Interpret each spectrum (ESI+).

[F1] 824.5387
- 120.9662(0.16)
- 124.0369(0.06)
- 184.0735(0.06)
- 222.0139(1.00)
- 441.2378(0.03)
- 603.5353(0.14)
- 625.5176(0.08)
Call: Ion C43H80NNaO10P+, likely [M+Na]+ of C43H80NO10P; structure open. (p = 0.96). Eluted at 53.1 min.
Possible structures for C43H80NO10P [M+Na]+ (probability): 0.25 CCCCCCCCC=CCCCCCCCC(=O)OCC(COP(=O)(O)OCC(N)C(=O)OC)OC(=O)CCCCCCCC=CCCCCCCCC | 0.05 CCCCCCCCC=CCCCCCCCC(=O)OCC(COP(=O)(O)OCCNCC(=O)O)OC(=O)CCCCCCCC=CCCCCCCCC (in silico) | 0.70 something else
Assigned peaks: 222.0139: C4H10NNaO6P+ | 124.0369: C4H7NNaO2+

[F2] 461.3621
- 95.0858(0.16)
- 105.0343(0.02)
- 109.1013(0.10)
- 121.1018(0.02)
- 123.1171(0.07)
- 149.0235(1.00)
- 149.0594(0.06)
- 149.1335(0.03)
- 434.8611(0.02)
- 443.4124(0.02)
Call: The ion is C29H49O4+. (p = 0.98). Eluted at 53.4 min.
Assigned peaks: 149.0594: C9H9O2+ | 149.0235: C8H5O3+ | 123.1171: C9H15+ | 109.1013: C8H13+ | 95.0858: C7H11+

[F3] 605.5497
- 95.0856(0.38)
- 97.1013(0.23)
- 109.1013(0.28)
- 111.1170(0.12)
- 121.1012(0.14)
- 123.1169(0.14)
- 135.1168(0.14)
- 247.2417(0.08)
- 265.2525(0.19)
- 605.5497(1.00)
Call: The ion is C39H73O4+. (p = 1.00). Eluted at 54.3 min.
Assigned peaks: 605.5497: precursor | 265.2525: C18H33O+ | 247.2417: C18H31+ | 135.1168: C10H15+ | 123.1169: C9H15+ | 121.1012: C9H13+ | 111.1170: C8H15+ | 109.1013: C8H13+ | 97.1013: C7H13+ | 95.0856: C7H11+

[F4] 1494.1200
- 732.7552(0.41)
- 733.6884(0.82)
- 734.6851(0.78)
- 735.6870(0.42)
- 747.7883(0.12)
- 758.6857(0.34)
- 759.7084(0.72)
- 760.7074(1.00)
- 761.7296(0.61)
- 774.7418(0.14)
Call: Unknown. Eluted at 54.4 min.

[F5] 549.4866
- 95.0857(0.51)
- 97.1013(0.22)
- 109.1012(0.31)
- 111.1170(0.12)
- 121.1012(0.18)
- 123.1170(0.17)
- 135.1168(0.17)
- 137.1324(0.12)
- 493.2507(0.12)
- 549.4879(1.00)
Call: Ion C35H65O4+, likely [M+H-H2O]+ of C35H66O5; structure open. Likely class: Glycerolipids. (p = 0.92). Eluted at 54.5 min.
Assigned peaks: 549.4879: precursor | 137.1324: C10H17+ | 135.1168: C10H15+ | 123.1170: C9H15+ | 121.1012: C9H13+ | 111.1170: C8H15+ | 109.1012: C8H13+ | 97.1013: C7H13+ | 95.0857: C7H11+

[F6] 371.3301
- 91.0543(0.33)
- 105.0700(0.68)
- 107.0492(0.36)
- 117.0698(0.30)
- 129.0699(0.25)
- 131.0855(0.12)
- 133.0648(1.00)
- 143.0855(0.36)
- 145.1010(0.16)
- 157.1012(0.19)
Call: Ion formula probably C26H43O+. (p = 0.78). Eluted at 54.8 min.
Assigned peaks: 157.1012: C12H13+ | 145.1010: C11H13+ | 143.0855: C11H11+ | 133.0648: C9H9O+ | 131.0855: C10H11+ | 129.0699: C10H9+ | 117.0698: C9H9+ | 107.0492: C7H7O+ | 105.0700: C8H9+ | 91.0543: C7H7+

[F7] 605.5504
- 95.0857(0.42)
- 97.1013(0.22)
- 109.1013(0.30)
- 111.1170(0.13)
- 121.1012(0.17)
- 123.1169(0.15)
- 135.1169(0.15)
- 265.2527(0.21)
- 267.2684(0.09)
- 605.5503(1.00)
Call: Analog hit: DG 34:1 | [M+H-H2O]+ | delta +28.0313 | +C2H4. Ion formula C39H73O4+. The scaffold is a hypothesis. Eluted at 55.3 min.
Assigned peaks: 605.5503: precursor | 267.2684: C18H35O+ | 265.2527: C18H33O+ | 135.1169: C10H15+ | 123.1169: C9H15+ | 121.1012: C9H13+ | 111.1170: C8H15+ | 109.1013: C8H13+ | 97.1013: C7H13+ | 95.0857: C7H11+

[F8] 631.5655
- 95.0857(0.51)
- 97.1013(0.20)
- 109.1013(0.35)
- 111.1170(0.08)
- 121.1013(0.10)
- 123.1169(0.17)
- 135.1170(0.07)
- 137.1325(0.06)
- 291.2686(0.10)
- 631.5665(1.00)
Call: Ion formula probably C41H75O4+. Eluted at 55.4 min.
Assigned peaks: 631.5665: precursor | 291.2686: C20H35O+ | 137.1325: C10H17+ | 135.1170: C10H15+ | 123.1169: C9H15+ | 121.1013: C9H13+ | 111.1170: C8H15+ | 109.1013: C8H13+ | 97.1013: C7H13+ | 95.0857: C7H11+

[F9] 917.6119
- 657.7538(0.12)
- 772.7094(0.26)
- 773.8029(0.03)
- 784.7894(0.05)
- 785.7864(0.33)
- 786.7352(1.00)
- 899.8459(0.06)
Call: Unassigned. Eluted at 56.3 min.

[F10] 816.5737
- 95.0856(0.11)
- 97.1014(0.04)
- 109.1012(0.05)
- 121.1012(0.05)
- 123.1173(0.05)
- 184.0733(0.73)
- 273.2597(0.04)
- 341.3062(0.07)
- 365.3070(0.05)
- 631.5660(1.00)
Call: Level 3: PS 38:2 | C44H82NO10P | [M+H]+. Only the total of carbons and double bonds is known. Eluted at 56.4 min.
Assigned peaks: 631.5660: C41H75O4+ | 365.3070: C23H41O3+ | 341.3062: C21H41O3+ | 123.1173: C9H15+ | 121.1012: C9H13+ | 109.1012: C8H13+ | 97.1014: C7H13+ | 95.0856: C7H11+

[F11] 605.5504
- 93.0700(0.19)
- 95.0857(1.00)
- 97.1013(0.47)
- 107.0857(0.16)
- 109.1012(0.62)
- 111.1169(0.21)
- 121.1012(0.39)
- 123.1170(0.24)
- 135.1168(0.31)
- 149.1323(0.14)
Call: The ion is C39H73O4+. Likely class: Glycerolipids. (p = 1.00). Eluted at 56.4 min.
Assigned peaks: 149.1323: C11H17+ | 135.1168: C10H15+ | 123.1170: C9H15+ | 121.1012: C9H13+ | 111.1169: C8H15+ | 109.1012: C8H13+ | 107.0857: C8H11+ | 97.1013: C7H13+ | 95.0857: C7H11+ | 93.0700: C7H9+

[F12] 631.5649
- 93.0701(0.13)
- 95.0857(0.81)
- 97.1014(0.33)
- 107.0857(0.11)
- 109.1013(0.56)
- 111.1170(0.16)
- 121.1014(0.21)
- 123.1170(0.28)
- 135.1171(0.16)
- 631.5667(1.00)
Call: Ion formula probably C41H75O4+. Eluted at 56.5 min.
Assigned peaks: 631.5667: precursor | 135.1171: C10H15+ | 123.1170: C9H15+ | 121.1014: C9H13+ | 111.1170: C8H15+ | 109.1013: C8H13+ | 107.0857: C8H11+ | 97.1014: C7H13+ | 95.0857: C7H11+ | 93.0701: C7H9+

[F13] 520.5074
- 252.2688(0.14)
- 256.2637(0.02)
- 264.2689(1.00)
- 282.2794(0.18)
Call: [M+H-H2O]+ of Cer 18:1;O2/16:0, C34H67NO3 (rule-based lipid annotation). Eluted at 57.0 min.
Assigned peaks: 282.2794: C18H36NO+ | 264.2689: C18H34N+ | 252.2688: C17H34N+

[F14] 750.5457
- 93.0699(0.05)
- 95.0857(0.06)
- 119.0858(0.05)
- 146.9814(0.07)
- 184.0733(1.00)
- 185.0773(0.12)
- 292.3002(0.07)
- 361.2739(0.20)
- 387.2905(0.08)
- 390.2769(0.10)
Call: The ion is C43H77NO7P+. (p = 0.95). Eluted at 57.0 min.
Assigned peaks: 390.2769: C20H41NO4P+ | 387.2905: C25H39O3+ | 361.2739: C23H37O3+ | 292.3002: C20H38N+ | 184.0733: C5H15NO4P+ | 119.0858: C9H11+ | 95.0857: C7H11+ | 93.0699: C7H9+

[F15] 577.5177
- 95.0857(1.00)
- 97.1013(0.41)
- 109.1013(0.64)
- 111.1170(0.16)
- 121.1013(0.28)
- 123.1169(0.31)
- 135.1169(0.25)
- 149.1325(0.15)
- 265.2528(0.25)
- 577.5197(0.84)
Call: The ion is C37H69O4+. Likely class: Glycerolipids. (p = 1.00). Eluted at 57.2 min.
Assigned peaks: 577.5197: precursor | 265.2528: C18H33O+ | 149.1325: C11H17+ | 135.1169: C10H15+ | 123.1169: C9H15+ | 121.1013: C9H13+ | 111.1170: C8H15+ | 109.1013: C8H13+ | 97.1013: C7H13+ | 95.0857: C7H11+

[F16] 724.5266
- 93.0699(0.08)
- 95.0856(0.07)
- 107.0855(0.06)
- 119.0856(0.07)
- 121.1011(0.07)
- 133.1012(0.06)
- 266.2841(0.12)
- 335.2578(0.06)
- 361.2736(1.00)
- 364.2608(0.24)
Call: The ion is C41H75NO7P+. (p = 1.00). Eluted at 57.2 min.
Assigned peaks: 364.2608: C18H39NO4P+ | 361.2736: C23H37O3+ | 335.2578: C21H35O3+ | 266.2841: C18H36N+ | 133.1012: C10H13+ | 121.1011: C9H13+ | 119.0856: C9H11+ | 107.0855: C8H11+ | 95.0856: C7H11+ | 93.0699: C7H9+

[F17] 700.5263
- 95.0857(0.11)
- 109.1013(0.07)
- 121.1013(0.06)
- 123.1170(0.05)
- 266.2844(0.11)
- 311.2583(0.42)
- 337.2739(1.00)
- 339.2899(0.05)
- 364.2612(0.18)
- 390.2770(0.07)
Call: [M+H]+ of PE O-34:3, C39H74NO7P; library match, given at the level the spectrum supports. Eluted at 57.5 min.
Assigned peaks: 364.2612: C18H39NO4P+ | 339.2899: C21H39O3+ | 337.2739: C21H37O3+ | 311.2583: C19H35O3+ | 266.2844: C18H36N+ | 123.1170: C9H15+ | 121.1013: C9H13+ | 109.1013: C8H13+ | 95.0857: C7H11+

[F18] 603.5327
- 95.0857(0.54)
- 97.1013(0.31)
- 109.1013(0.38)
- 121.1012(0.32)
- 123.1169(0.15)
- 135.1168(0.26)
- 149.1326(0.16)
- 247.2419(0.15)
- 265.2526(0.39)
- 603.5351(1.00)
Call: Ion C39H71O4+, likely [M+H-H2O]+ of C39H72O5; structure open. (p = 0.96). Eluted at 57.5 min.
Assigned peaks: 603.5351: precursor | 265.2526: C18H33O+ | 247.2419: C18H31+ | 149.1326: C11H17+ | 135.1168: C10H15+ | 123.1169: C9H15+ | 121.1012: C9H13+ | 109.1013: C8H13+ | 97.1013: C7H13+ | 95.0857: C7H11+

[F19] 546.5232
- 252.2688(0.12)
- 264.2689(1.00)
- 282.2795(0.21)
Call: Ion C36H68NO2+, likely [M+H-H2O]+ of C36H69NO3; structure open. Likely class: Sphingolipids. (p = 0.97). Eluted at 57.6 min.
Assigned peaks: 282.2795: C18H36NO+ | 264.2689: C18H34N+ | 252.2688: C17H34N+

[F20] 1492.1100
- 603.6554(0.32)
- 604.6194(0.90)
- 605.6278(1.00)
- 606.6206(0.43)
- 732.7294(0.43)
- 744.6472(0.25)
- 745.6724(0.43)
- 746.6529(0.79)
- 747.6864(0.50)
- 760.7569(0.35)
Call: Not annotated. Eluted at 57.8 min.

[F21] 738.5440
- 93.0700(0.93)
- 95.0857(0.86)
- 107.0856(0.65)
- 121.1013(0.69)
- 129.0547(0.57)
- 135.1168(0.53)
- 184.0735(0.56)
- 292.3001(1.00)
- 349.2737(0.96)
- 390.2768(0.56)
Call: Level 3: PC O-34:5 | C42H76NO7P | [M+H]+. Eluted at 57.9 min.
Assigned peaks: 390.2768: C20H41NO4P+ | 349.2737: C22H37O3+ | 292.3001: C20H38N+ | 184.0735: C5H15NO4P+ | 135.1168: C10H15+ | 129.0547: C6H9O3+ | 121.1013: C9H13+ | 107.0856: C8H11+ | 95.0857: C7H11+ | 93.0700: C7H9+

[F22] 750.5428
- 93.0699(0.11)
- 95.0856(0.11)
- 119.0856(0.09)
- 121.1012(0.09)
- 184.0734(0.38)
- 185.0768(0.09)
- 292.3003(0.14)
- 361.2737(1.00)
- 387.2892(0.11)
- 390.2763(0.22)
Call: Ion C43H77NO7P+, likely [M+H]+ of C43H76NO7P; structure open. (p = 0.98). Eluted at 58.0 min.
Assigned peaks: 390.2763: C20H41NO4P+ | 387.2892: C25H39O3+ | 361.2737: C23H37O3+ | 292.3003: C20H38N+ | 184.0734: C5H15NO4P+ | 121.1012: C9H13+ | 119.0856: C9H11+ | 95.0856: C7H11+ | 93.0699: C7H9+

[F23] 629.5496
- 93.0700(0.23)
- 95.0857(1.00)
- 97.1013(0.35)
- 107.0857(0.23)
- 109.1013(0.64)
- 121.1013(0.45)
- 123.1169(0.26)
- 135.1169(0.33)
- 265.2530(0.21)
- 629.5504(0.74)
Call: Ion formula probably C41H73O4+. Eluted at 58.3 min.
Assigned peaks: 629.5504: precursor | 265.2530: C18H33O+ | 135.1169: C10H15+ | 123.1169: C9H15+ | 121.1013: C9H13+ | 109.1013: C8H13+ | 107.0857: C8H11+ | 97.1013: C7H13+ | 95.0857: C7H11+ | 93.0700: C7H9+

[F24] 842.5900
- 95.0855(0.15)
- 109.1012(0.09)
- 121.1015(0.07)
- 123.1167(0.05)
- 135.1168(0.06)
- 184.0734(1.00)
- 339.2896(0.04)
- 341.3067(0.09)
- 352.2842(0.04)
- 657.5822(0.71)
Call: phosphatidylserine; PS 40:3; C46H84NO10P; [M+H]+. Only the total of carbons and double bonds is known. Eluted at 58.3 min.
Assigned peaks: 657.5822: C43H77O4+ | 341.3067: C21H41O3+ | 135.1168: C10H15+ | 123.1167: C9H15+ | 121.1015: C9H13+ | 109.1012: C8H13+ | 95.0855: C7H11+

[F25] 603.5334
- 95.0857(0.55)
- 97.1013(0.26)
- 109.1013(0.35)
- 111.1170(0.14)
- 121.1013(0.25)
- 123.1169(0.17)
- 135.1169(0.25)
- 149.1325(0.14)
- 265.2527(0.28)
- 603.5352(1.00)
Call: Ion C39H71O4+, likely [M+H-H2O]+ of C39H72O5; structure open. (p = 0.96). Eluted at 58.5 min.
Assigned peaks: 603.5352: precursor | 265.2527: C18H33O+ | 149.1325: C11H17+ | 135.1169: C10H15+ | 123.1169: C9H15+ | 121.1013: C9H13+ | 111.1170: C8H15+ | 109.1013: C8H13+ | 97.1013: C7H13+ | 95.0857: C7H11+

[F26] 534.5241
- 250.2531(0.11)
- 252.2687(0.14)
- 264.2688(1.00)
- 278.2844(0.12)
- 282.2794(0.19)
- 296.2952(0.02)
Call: [M+H-H2O]+ of Cer 18:1;O2/17:0, C35H69NO3 (rule-based lipid annotation). Eluted at 58.5 min.
Assigned peaks: 282.2794: C18H36NO+ | 278.2844: C19H36N+ | 264.2688: C18H34N+ | 252.2687: C17H34N+ | 250.2531: C17H32N+

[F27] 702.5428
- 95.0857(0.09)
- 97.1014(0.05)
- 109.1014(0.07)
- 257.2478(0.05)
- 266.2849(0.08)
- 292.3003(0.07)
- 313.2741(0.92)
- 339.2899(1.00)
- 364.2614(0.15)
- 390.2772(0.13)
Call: The ion is C39H77NO7P+. Likely class: Glycerophospholipids. (p = 0.99). Eluted at 58.6 min.
Assigned peaks: 390.2772: C20H41NO4P+ | 364.2614: C18H39NO4P+ | 339.2899: C21H39O3+ | 313.2741: C19H37O3+ | 292.3003: C20H38N+ | 266.2849: C18H36N+ | 257.2478: C16H33O2+ | 109.1014: C8H13+ | 97.1014: C7H13+ | 95.0857: C7H11+

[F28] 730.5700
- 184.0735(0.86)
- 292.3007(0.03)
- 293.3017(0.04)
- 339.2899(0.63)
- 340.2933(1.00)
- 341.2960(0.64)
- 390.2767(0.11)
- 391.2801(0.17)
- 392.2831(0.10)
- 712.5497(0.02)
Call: The ion is best explained as C41H81NO7P+. Eluted at 59.0 min.
Assigned peaks: 390.2767: C20H41NO4P+ | 339.2899: C21H39O3+ | 184.0735: C5H15NO4P+

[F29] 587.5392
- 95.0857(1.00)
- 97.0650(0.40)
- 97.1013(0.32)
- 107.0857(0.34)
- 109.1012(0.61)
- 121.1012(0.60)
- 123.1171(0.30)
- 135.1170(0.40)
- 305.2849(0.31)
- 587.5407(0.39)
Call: Ion formula probably C39H71O3+. (p = 0.71). Eluted at 59.1 min.
Assigned peaks: 587.5407: precursor | 305.2849: C21H37O+ | 135.1170: C10H15+ | 123.1171: C9H15+ | 121.1012: C9H13+ | 109.1012: C8H13+ | 107.0857: C8H11+ | 97.1013: C7H13+ | 97.0650: C6H9O+ | 95.0857: C7H11+

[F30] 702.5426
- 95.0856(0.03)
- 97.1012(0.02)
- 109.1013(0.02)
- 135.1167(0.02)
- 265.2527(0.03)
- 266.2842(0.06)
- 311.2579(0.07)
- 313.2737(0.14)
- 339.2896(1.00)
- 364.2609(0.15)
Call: Ion C39H77NO7P+, likely [M+H]+ of C39H76NO7P; structure open. (p = 0.99). Eluted at 59.7 min.
Assigned peaks: 364.2609: C18H39NO4P+ | 339.2896: C21H39O3+ | 313.2737: C19H37O3+ | 311.2579: C19H35O3+ | 266.2842: C18H36N+

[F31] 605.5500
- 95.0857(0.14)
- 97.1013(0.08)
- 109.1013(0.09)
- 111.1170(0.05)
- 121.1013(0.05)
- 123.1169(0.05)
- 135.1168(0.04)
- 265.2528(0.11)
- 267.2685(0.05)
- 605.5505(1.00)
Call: Ion C39H73O4+, likely [M+H-H2O]+ of C39H74O5; structure open. (p = 0.95). Eluted at 59.9 min.
Assigned peaks: 605.5505: precursor | 267.2685: C18H35O+ | 265.2528: C18H33O+ | 135.1168: C10H15+ | 123.1169: C9H15+ | 121.1013: C9H13+ | 111.1170: C8H15+ | 109.1013: C8H13+ | 97.1013: C7H13+ | 95.0857: C7H11+

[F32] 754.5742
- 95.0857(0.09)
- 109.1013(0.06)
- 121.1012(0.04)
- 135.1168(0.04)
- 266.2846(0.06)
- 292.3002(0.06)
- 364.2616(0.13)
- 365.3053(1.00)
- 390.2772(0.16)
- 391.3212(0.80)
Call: The ion is C43H81NO7P+. (p = 1.00). Eluted at 60.5 min.
Assigned peaks: 391.3212: C25H43O3+ | 365.3053: C23H41O3+ | 292.3002: C20H38N+ | 266.2846: C18H36N+ | 121.1012: C9H13+ | 109.1013: C8H13+ | 95.0857: C7H11+

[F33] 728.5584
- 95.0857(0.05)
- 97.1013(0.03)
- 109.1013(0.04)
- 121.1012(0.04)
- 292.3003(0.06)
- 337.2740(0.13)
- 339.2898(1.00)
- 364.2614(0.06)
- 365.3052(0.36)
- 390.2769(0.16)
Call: Ion C41H79NO7P+, likely [M+H]+ of C41H78NO7P; structure open. (p = 0.99). Eluted at 60.6 min.
Assigned peaks: 390.2769: C20H41NO4P+ | 365.3052: C23H41O3+ | 364.2614: C18H39NO4P+ | 339.2898: C21H39O3+ | 337.2740: C21H37O3+ | 292.3003: C20H38N+ | 95.0857: C7H11+

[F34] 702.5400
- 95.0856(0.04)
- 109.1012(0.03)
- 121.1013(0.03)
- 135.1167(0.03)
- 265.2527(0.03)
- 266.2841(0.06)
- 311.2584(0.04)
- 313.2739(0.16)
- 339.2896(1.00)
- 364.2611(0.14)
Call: Ion C39H77NO7P+, likely [M+H]+ of C39H76NO7P; structure open. (p = 0.99). Eluted at 60.7 min.
Assigned peaks: 364.2611: C18H39NO4P+ | 339.2896: C21H39O3+ | 313.2739: C19H37O3+ | 311.2584: C19H35O3+ | 266.2841: C18H36N+

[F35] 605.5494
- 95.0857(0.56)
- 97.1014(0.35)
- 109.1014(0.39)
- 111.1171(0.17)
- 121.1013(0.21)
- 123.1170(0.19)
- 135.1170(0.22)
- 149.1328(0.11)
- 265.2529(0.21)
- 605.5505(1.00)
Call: Ion C39H73O4+, likely [M+H-H2O]+ of C39H74O5; structure open. (p = 0.95). Eluted at 60.9 min.
Assigned peaks: 605.5505: precursor | 265.2529: C18H33O+ | 149.1328: C11H17+ | 135.1170: C10H15+ | 123.1170: C9H15+ | 121.1013: C9H13+ | 111.1171: C8H15+ | 109.1014: C8H13+ | 97.1014: C7H13+ | 95.0857: C7H11+

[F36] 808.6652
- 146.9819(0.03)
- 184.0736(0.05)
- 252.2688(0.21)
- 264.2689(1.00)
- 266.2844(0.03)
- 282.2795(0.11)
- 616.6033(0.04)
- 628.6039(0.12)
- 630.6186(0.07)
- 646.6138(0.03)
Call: Head-group and chain ions give hexosylceramide: HexCer 18:1;O2/24:2, C48H89NO8, [M+H]+. Eluted at 61.3 min.
Assigned peaks: 630.6186: C42H80NO2+ | 628.6039: C42H78NO2+ | 282.2795: C18H36NO+ | 264.2689: C18H34N+ | 252.2688: C17H34N+

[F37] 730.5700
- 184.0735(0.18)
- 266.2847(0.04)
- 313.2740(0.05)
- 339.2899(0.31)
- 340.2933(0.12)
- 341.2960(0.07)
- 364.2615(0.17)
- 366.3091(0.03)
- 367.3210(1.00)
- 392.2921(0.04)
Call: The ion is C41H81NO7P+. Likely class: Glycerophospholipids. (p = 0.99). Eluted at 61.3 min.
Assigned peaks: 367.3210: C23H43O3+ | 364.2615: C18H39NO4P+ | 339.2899: C21H39O3+ | 313.2740: C19H37O3+ | 184.0735: C5H15NO4P+

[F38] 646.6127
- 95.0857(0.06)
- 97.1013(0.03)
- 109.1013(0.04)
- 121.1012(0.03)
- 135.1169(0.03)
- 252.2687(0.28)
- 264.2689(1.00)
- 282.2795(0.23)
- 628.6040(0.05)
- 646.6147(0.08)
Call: Level 3: Cer 18:1;O2/24:2 | C42H79NO3 | [M+H]+. Eluted at 61.5 min.
Assigned peaks: 646.6147: precursor | 628.6040: C42H78NO2+ (loss of H2O) | 282.2795: C18H36NO+ | 264.2689: C18H34N+ | 252.2687: C17H34N+ | 109.1013: C8H13+ | 95.0857: C7H11+

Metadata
Source: Homo sapiens
Instrument: LTQ Orbitrap Velos
Treatment: icMERS-CoV infection
Method: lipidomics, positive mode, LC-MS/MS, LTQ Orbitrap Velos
Material: primary human airway epithelial cells
Extract: MPLEx chloroform/methanol, lipid phase
Time: 36 h
Project: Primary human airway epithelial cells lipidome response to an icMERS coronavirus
